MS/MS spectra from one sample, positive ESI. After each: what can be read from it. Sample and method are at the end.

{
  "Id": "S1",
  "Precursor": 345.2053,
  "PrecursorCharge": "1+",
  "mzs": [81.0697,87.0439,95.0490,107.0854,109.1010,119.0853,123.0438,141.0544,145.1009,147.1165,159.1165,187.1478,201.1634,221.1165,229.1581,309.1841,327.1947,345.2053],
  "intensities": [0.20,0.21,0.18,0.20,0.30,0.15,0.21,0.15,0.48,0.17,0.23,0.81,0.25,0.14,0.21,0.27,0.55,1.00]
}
Ion formula C21H29O4+; adduct and structure open. (p = 1.00). tR 3.7 min.
Assigned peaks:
  345.2053 precursor
  327.1947 C21H27O3+ loss of H2O
  309.1841 C21H25O2+ loss of 2 H2O
  229.1581 C16H21O+ loss of C5H8O3
  221.1165 C13H17O3+ loss of C8H12O
  201.1634 C15H21+ loss of C6H8O4
  187.1478 C14H19+ loss of C7H10O4
  159.1165 C12H15+ loss of C9H14O4
  147.1165 C11H15+ loss of C10H14O4
  145.1009 C11H13+
  141.0544 C7H9O3+
  123.0438 C7H7O2+
  119.0853 C9H11+
  109.1010 C8H13+
  107.0854 C8H11+
  95.0490 C6H7O+
  87.0439 C4H7O2+
  81.0697 C6H9+

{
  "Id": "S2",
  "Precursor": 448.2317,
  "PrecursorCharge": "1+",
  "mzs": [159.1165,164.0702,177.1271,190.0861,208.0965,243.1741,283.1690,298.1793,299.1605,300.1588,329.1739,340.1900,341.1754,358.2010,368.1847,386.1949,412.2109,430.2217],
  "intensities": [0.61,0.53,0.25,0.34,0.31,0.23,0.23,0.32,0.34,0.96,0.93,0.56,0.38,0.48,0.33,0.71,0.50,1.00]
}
Ion formula C24H34NO7+; adduct and structure open. (p = 0.99). tR 3.7 min.
Assigned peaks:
  430.2217 C24H32NO6+ loss of H2O
  412.2109 C24H30NO5+ loss of 2 H2O
  386.1949 C22H28NO5+ loss of C2H6O2
  368.1847 C22H26NO4+ loss of C2H8O3
  358.2010 C21H28NO4+ loss of C3H6O3
  340.1900 C21H26NO3+ loss of C3H8O4
  329.1739 C20H25O4+ loss of C4H9NO3
  300.1588 C18H22NO3+ loss of C6H12O4
  298.1793 C19H24NO2+ loss of C5H10O5
  283.1690 C19H23O2+ loss of C5H11NO5
  243.1741 C17H23O+
  208.0965 C11H14NO3+
  190.0861 C11H12NO2+
  177.1271 C12H17O+
  164.0702 C9H10NO2+
  159.1165 C12H15+

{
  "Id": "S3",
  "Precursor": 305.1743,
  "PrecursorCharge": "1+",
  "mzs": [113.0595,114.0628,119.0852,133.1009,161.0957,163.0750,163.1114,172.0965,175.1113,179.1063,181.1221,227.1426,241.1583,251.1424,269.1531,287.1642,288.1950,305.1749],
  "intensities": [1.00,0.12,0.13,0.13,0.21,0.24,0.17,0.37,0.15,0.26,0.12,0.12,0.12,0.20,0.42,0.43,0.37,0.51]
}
Ion formula C18H25O4+; adduct and structure open. (p = 1.00). tR 3.7 min.
Assigned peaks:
  305.1749 precursor
  287.1642 C18H23O3+ loss of H2O
  269.1531 C18H21O2+ loss of 2 H2O
  251.1424 C18H19O+ loss of 3 H2O
  241.1583 C17H21O+ loss of CH2O2 + H2O
  227.1426 C16H19O+ loss of C2H6O3
  181.1221 C11H17O2+ loss of C7H8O2
  179.1063 C11H15O2+ loss of C7H10O2
  175.1113 C12H15O+ loss of C6H10O3
  163.1114 C11H15O+ loss of C7H10O3
  163.0750 C10H11O2+ loss of C8H14O2
  161.0957 C11H13O+ loss of C7H12O3
  133.1009 C10H13+ loss of C8H12O4
  119.0852 C9H11+ loss of C9H14O4
  113.0595 C6H9O2+ loss of C12H16O2

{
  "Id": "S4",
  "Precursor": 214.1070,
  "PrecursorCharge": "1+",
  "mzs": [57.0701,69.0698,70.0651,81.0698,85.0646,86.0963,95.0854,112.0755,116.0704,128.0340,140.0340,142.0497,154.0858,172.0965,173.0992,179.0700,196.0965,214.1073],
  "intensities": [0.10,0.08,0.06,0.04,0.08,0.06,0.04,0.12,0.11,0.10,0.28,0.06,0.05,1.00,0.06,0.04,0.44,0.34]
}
Ion formula C10H16NO4+; adduct and structure open. (p = 1.00). tR 3.7 min.
Assigned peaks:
  214.1073 precursor
  196.0965 C10H14NO3+ loss of H2O
  179.0700 C10H11O3+ loss of H2O + NH3
  172.0965 C8H14NO3+ loss of C2H2O
  154.0858 C8H12NO2+ loss of C2H4O2
  142.0497 C6H8NO3+ loss of C4H8O
  140.0340 C6H6NO3+ loss of C4H10O
  128.0340 C5H6NO3+ loss of C5H10O
  116.0704 C5H10NO2+ loss of C5H6O2
  112.0755 C6H10NO+ loss of C4H6O3
  86.0963 C5H12N+ loss of C5H4O4
  85.0646 C5H9O+ loss of C5H7NO3
  81.0698 C6H9+ loss of C4H7NO4
  70.0651 C4H8N+ loss of C6H8O4
  69.0698 C5H9+ loss of C5H7NO4
  57.0701 C4H9+ loss of C6H7NO4

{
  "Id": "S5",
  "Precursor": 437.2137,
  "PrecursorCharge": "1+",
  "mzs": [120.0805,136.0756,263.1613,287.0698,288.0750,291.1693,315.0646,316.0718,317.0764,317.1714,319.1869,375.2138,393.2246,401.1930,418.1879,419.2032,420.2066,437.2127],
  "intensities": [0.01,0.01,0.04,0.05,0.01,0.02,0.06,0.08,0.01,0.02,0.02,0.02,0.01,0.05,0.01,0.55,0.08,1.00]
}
Ion C21H34NaO8+, likely [M+Na]+ of C21H34O8; structure open. (p = 0.96). tR 3.8 min.
Assigned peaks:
  437.2127 precursor
  419.2032 C21H32NaO7+ loss of H2O
  263.1613 C14H24NaO3+ loss of C7H10O5

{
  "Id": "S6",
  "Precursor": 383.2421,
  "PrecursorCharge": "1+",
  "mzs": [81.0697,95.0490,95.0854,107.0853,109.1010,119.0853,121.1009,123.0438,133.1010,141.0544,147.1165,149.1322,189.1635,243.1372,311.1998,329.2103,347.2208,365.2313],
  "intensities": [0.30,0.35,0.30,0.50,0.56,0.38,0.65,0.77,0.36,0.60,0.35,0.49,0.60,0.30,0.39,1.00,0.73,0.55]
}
Ion formula C21H35O6+; adduct and structure open. (p = 1.00). tR 3.8 min.
Assigned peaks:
  365.2313 C21H33O5+ loss of H2O
  347.2208 C21H31O4+ loss of 2 H2O
  329.2103 C21H29O3+ loss of 3 H2O
  311.1998 C21H27O2+ loss of H8O4
  189.1635 C14H21+ loss of C7H14O6
  149.1322 C11H17+
  147.1165 C11H15+
  141.0544 C7H9O3+
  133.1010 C10H13+
  123.0438 C7H7O2+
  119.0853 C9H11+
  109.1010 C8H13+
  107.0853 C8H11+
  95.0854 C7H11+
  95.0490 C6H7O+
  81.0697 C6H9+

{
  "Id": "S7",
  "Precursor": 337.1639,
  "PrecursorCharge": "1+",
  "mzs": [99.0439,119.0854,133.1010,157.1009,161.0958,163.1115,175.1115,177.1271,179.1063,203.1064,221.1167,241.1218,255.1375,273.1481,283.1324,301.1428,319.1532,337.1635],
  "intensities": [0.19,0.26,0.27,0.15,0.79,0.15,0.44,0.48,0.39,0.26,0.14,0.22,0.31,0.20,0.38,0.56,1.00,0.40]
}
Ion formula C18H25O6+; adduct and structure open. (p = 1.00). tR 3.8 min.
Assigned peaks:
  337.1635 precursor
  319.1532 C18H23O5+ loss of H2O
  301.1428 C18H21O4+ loss of 2 H2O
  283.1324 C18H19O3+ loss of 3 H2O
  273.1481 C17H21O3+ loss of CH2O2 + H2O
  255.1375 C17H19O2+ loss of CH6O4
  241.1218 C16H17O2+ loss of C2H8O4
  221.1167 C13H17O3+ loss of C5H8O3
  203.1064 C13H15O2+ loss of C5H10O4
  179.1063 C11H15O2+ loss of C7H10O4
  177.1271 C12H17O+ loss of C6H8O5
  175.1115 C12H15O+ loss of C6H10O5
  163.1115 C11H15O+ loss of C7H10O5
  161.0958 C11H13O+ loss of C7H12O5
  157.1009 C12H13+ loss of C6H12O6
  133.1010 C10H13+
  119.0854 C9H11+
  99.0439 C5H7O2+

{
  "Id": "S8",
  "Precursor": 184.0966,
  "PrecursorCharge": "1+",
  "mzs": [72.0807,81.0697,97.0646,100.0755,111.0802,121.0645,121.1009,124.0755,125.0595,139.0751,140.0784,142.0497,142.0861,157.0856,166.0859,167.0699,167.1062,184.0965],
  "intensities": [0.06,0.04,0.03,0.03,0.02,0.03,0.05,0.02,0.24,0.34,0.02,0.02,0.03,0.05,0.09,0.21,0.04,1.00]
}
Ion C9H14NO3+, likely [M+H]+ of C9H13NO3; structure open. (p = 0.92). tR 3.8 min.
Possible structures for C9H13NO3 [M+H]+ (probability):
  3-Aipta, CC(=O)C1=C(O)C(C(C)C)NC1=O (15%)
  something else (85%)
Assigned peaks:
  184.0965 precursor
  167.0699 C9H11O3+ loss of NH3
  166.0859 C9H12NO2+ loss of H2O
  157.0856 C8H13O3+ loss of HCN
  142.0861 C7H12NO2+ loss of C2H2O
  142.0497 C6H8NO3+ loss of C3H6
  139.0751 C8H11O2+ loss of CH3NO
  125.0595 C7H9O2+ loss of C2H5NO
  124.0755 C7H10NO+ loss of C2H4O2
  121.0645 C8H9O+ loss of CH5NO2
  111.0802 C7H11O+ loss of C2H3NO2
  100.0755 C5H10NO+ loss of C4H4O2
  97.0646 C6H9O+ loss of C3H5NO2
  81.0697 C6H9+ loss of C3H5NO3
  72.0807 C4H10N+ loss of C5H4O3

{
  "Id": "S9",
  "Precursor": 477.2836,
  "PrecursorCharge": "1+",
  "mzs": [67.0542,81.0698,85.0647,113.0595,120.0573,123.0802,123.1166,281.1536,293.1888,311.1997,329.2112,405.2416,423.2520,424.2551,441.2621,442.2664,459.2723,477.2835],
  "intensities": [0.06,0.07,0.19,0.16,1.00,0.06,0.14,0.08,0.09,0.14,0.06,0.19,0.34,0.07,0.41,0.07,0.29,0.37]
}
Ion formula C27H41O7+; adduct and structure open. (p = 1.00). tR 3.8 min.
Assigned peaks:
  477.2835 precursor
  459.2723 C27H39O6+ loss of H2O
  441.2621 C27H37O5+ loss of 2 H2O
  423.2520 C27H35O4+ loss of 3 H2O
  405.2416 C27H33O3+ loss of H8O4
  329.2112 C21H29O3+ loss of C6H12O4
  311.1997 C21H27O2+ loss of C6H14O5
  123.1166 C9H15+
  123.0802 C8H11O+
  120.0573 C8H8O+•
  113.0595 C6H9O2+
  85.0647 C5H9O+
  81.0698 C6H9+
  67.0542 C5H7+

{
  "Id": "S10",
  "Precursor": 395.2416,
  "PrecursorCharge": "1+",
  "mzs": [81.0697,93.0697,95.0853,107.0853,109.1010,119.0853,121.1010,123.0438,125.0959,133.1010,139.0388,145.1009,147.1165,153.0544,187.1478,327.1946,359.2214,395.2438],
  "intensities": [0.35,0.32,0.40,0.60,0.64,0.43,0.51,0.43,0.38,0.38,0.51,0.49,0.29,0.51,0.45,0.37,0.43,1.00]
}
Ion formula C22H35O6+; adduct and structure open. Class: Prenol lipids. (p = 0.99). tR 3.8 min.
Assigned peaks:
  395.2438 precursor
  359.2214 C22H31O4+ loss of 2 H2O
  327.1946 C21H27O3+ loss of CH8O3
  187.1478 C14H19+
  153.0544 C8H9O3+
  147.1165 C11H15+
  145.1009 C11H13+
  139.0388 C7H7O3+
  133.1010 C10H13+
  125.0959 C8H13O+
  123.0438 C7H7O2+
  119.0853 C9H11+
  109.1010 C8H13+
  107.0853 C8H11+
  95.0853 C7H11+
  93.0697 C7H9+
  81.0697 C6H9+

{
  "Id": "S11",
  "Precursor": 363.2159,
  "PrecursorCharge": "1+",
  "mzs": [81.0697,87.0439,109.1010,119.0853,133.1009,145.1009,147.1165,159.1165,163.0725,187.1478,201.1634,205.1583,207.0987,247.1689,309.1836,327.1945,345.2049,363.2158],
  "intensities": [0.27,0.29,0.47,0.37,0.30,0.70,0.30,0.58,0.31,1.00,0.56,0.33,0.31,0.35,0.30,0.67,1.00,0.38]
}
Ion formula C21H31O5+; adduct and structure open. (p = 1.00). tR 3.8 min.
Assigned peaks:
  363.2158 precursor
  345.2049 C21H29O4+ loss of H2O
  327.1945 C21H27O3+ loss of 2 H2O
  309.1836 C21H25O2+ loss of 3 H2O
  247.1689 C16H23O2+ loss of C5H8O3
  205.1583 C14H21O+ loss of C7H10O4
  201.1634 C15H21+ loss of C6H10O5
  187.1478 C14H19+ loss of C7H12O5
  159.1165 C12H15+
  147.1165 C11H15+
  145.1009 C11H13+
  133.1009 C10H13+
  119.0853 C9H11+
  109.1010 C8H13+
  87.0439 C4H7O2+
  81.0697 C6H9+

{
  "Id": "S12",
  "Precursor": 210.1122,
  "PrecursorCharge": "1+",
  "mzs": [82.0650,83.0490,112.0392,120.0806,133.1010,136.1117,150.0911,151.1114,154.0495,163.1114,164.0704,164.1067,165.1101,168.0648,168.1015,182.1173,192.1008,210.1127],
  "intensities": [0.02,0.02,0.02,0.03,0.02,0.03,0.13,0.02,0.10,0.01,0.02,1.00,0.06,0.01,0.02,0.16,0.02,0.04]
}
Ion formula C11H16NO3+; adduct and structure open. (p = 1.00). tR 3.8 min.
Assigned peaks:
  210.1127 precursor
  182.1173 C10H16NO2+ loss of CO
  164.1067 C10H14NO+ loss of CH2O2
  154.0495 C7H8NO3+ loss of C4H8
  150.0911 C9H12NO+ loss of C2H4O2

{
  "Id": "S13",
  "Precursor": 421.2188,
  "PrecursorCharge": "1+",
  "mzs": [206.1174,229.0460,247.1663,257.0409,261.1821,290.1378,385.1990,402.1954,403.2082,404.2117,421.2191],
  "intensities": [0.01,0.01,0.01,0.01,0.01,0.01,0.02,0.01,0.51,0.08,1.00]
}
Ion C21H34NaO7+, likely [M+Na]+ of C21H34O7; structure open. (p = 0.96). tR 3.8 min.
Assigned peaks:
  421.2191 precursor
  403.2082 C21H32NaO6+ loss of H2O

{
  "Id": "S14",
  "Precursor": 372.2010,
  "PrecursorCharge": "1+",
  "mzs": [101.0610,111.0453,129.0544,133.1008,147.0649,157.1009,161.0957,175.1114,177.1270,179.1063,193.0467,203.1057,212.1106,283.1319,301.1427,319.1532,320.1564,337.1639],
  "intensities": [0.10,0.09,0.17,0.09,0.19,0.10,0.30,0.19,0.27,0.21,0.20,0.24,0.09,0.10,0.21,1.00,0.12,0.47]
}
Ion C18H30NO7+, likely [M+NH4]+ of C18H26O7; structure open. (p = 0.96). tR 3.8 min.
Assigned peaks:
  337.1639 C18H25O6+ loss of H2O + NH3
  319.1532 C18H23O5+ loss of 2 H2O + NH3
  301.1427 C18H21O4+ loss of H9NO3
  283.1319 C18H19O3+ loss of H11NO4
  203.1057 C13H15O2+ loss of C5H15NO5
  179.1063 C11H15O2+ loss of C7H15NO5
  177.1270 C12H17O+ loss of C6H13NO6
  175.1114 C12H15O+ loss of C6H15NO6
  161.0957 C11H13O+
  157.1009 C12H13+
  147.0649 C6H11O4+
  133.1008 C10H13+
  129.0544 C6H9O3+

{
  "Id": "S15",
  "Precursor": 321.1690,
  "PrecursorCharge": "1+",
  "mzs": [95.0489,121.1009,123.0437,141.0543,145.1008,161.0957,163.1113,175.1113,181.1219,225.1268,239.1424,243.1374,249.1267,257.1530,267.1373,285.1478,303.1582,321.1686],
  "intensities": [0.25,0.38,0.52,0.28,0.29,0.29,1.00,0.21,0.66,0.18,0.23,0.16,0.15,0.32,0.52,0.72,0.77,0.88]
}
Ion formula C18H25O5+; adduct and structure open. (p = 1.00). tR 3.8 min.
Assigned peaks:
  321.1686 precursor
  303.1582 C18H23O4+ loss of H2O
  285.1478 C18H21O3+ loss of 2 H2O
  267.1373 C18H19O2+ loss of 3 H2O
  257.1530 C17H21O2+ loss of CH2O2 + H2O
  249.1267 C18H17O+ loss of H8O4
  243.1374 C16H19O2+ loss of C2H6O3
  239.1424 C17H19O+ loss of CH6O4
  225.1268 C16H17O+ loss of C2H8O4
  181.1219 C11H17O2+ loss of C7H8O3
  175.1113 C12H15O+ loss of C6H10O4
  163.1113 C11H15O+ loss of C7H10O4
  161.0957 C11H13O+ loss of C7H12O4
  145.1008 C11H13+ loss of C7H12O5
  141.0543 C7H9O3+ loss of C11H16O2
  123.0437 C7H7O2+ loss of C11H18O3
  95.0489 C6H7O+

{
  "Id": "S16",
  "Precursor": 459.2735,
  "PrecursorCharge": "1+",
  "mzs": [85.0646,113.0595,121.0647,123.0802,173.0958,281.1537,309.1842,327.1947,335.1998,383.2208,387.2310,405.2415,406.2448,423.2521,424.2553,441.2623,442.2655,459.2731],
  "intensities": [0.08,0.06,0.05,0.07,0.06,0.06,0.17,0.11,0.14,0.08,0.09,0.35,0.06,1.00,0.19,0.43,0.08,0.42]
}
Ion formula C27H39O6+; adduct and structure open. Class: Steroids and steroid derivatives. (p = 0.99). tR 3.9 min.
Assigned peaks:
  459.2731 precursor
  441.2623 C27H37O5+ loss of H2O
  423.2521 C27H35O4+ loss of 2 H2O
  405.2415 C27H33O3+ loss of 3 H2O
  387.2310 C27H31O2+ loss of H8O4
  383.2208 C24H31O4+ loss of C3H8O2
  327.1947 C21H27O3+ loss of C6H12O3
  309.1842 C21H25O2+ loss of C6H14O4
  281.1537 C19H21O2+ loss of C8H18O4
  173.0958 C12H13O+
  123.0802 C8H11O+
  121.0647 C8H9O+
  113.0595 C6H9O2+
  85.0646 C5H9O+

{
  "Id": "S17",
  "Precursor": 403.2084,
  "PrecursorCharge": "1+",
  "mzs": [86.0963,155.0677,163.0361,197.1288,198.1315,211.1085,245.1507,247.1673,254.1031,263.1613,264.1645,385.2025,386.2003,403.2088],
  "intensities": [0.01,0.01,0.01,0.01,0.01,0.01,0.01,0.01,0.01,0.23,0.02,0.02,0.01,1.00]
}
Ion C21H32NaO6+, likely [M+Na]+ of C21H32O6; structure open. (p = 0.96). tR 3.9 min.
Assigned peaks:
  403.2088 precursor
  263.1613 C14H24NaO3+ loss of C7H8O3
  245.1507 C14H22NaO2+ loss of C7H10O4
  155.0677 C6H12NaO3+

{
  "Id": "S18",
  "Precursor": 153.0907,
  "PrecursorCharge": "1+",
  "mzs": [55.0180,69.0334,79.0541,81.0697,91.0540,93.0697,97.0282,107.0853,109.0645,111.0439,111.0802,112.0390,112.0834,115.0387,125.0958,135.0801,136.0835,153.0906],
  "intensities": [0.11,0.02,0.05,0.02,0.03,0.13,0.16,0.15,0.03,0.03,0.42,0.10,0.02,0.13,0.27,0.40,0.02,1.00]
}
Ion formula C9H13O2+; adduct and structure open. (p = 1.00). tR 3.9 min.
Assigned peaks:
  153.0906 precursor
  135.0801 C9H11O+ loss of H2O
  125.0958 C8H13O+ loss of CO
  111.0802 C7H11O+ loss of C2H2O
  111.0439 C6H7O2+ loss of C3H6
  109.0645 C7H9O+ loss of C2H4O
  107.0853 C8H11+ loss of CH2O2
  97.0282 C5H5O2+ loss of C4H8
  93.0697 C7H9+ loss of C2H4O2
  91.0540 C7H7+ loss of C2H6O2
  81.0697 C6H9+ loss of C3H4O2
  79.0541 C6H7+ loss of C3H6O2
  69.0334 C4H5O+ loss of C5H8O
  55.0180 C3H3O+ loss of C6H10O

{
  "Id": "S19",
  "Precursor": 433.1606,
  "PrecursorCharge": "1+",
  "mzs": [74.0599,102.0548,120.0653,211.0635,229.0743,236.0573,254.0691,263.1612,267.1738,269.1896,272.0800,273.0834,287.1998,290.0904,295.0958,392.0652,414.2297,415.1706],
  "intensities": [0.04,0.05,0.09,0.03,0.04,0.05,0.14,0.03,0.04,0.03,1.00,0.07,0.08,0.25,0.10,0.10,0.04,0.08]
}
No annotation. tR 3.9 min.

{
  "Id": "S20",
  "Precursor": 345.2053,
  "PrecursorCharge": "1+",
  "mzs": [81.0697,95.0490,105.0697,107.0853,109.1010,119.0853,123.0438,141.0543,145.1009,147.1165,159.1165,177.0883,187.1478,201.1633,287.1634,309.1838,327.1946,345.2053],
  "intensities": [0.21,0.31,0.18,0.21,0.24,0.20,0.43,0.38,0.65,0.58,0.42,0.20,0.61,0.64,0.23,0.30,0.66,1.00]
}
Ion formula C21H29O4+; adduct and structure open. (p = 1.00). tR 4.0 min.
Assigned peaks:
  345.2053 precursor
  327.1946 C21H27O3+ loss of H2O
  309.1838 C21H25O2+ loss of 2 H2O
  287.1634 C18H23O3+ loss of C3H6O
  201.1633 C15H21+ loss of C6H8O4
  187.1478 C14H19+ loss of C7H10O4
  159.1165 C12H15+ loss of C9H14O4
  147.1165 C11H15+ loss of C10H14O4
  145.1009 C11H13+
  141.0543 C7H9O3+
  123.0438 C7H7O2+
  119.0853 C9H11+
  109.1010 C8H13+
  107.0853 C8H11+
  105.0697 C8H9+
  95.0490 C6H7O+
  81.0697 C6H9+

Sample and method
Sample origin: Alternaria
Acquired on: Q Exactive
Study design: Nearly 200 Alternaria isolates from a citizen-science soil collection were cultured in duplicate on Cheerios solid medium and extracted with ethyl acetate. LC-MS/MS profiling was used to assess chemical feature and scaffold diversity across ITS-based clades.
This injection: time: 3 weeks; method: C18 reverse phase, positive ESI, Q Exactive; extract: ethyl acetate; material: fungal culture extract
Study: Chemical and Genetic Fungal Diversity
Keywords: LCMS, ALTERNARIA
